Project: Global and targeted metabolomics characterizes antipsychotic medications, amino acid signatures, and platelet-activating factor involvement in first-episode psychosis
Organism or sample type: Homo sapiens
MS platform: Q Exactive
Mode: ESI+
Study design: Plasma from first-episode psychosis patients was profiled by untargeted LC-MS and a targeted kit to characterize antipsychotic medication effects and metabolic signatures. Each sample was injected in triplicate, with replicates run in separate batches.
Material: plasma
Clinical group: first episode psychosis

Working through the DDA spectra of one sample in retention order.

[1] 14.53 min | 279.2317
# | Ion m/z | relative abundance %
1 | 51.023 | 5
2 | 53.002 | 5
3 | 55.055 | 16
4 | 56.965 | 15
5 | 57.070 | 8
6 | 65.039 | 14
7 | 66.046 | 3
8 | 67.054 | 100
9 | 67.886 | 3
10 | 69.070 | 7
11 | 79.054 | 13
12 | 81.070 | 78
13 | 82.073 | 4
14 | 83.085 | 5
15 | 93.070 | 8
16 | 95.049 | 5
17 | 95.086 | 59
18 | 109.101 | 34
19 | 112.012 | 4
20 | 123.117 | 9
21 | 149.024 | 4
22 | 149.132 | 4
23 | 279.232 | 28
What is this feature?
Composition C18H31O2+; not identified further. Class: Fatty Acyls.

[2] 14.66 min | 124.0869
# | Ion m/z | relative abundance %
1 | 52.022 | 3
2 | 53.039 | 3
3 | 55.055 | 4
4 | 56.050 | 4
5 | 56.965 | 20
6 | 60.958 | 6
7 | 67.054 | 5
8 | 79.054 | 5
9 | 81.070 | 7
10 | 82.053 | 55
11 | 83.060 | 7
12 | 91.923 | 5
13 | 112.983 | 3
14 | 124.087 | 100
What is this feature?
Composition C6H10N3+; not identified further.
Structure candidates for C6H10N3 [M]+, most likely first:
  14% CN(C)[n+]1ccncc1 (in silico)
  86% not listed

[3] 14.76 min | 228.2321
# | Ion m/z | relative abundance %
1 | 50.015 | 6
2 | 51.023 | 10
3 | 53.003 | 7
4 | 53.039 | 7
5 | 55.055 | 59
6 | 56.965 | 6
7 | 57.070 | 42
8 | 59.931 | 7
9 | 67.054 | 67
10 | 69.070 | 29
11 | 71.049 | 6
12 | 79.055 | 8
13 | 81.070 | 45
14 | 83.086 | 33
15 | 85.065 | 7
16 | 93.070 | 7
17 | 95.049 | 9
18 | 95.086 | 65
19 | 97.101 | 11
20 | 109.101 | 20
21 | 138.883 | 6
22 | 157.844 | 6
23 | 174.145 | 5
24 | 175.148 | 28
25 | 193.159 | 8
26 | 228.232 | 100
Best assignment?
Composition C14H30NO+; not identified further.

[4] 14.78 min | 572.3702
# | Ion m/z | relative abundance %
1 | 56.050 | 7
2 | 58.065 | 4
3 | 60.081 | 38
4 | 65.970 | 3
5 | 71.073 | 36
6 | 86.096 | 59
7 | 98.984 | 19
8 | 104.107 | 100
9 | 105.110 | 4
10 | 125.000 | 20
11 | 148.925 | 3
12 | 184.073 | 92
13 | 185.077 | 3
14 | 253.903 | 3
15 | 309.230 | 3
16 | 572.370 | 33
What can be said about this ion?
Fragment formulas: 184.073 C5H15NO4P+, 104.107 C5H14NO+, 86.096 C5H12N+, 60.081 C3H10N+. lysophosphatidylcholine; LPC 22:4; C30H54NO7P; [M+H]+.

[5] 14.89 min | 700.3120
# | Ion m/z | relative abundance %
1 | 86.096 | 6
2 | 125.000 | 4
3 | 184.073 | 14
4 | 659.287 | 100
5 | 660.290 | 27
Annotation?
Unassigned.
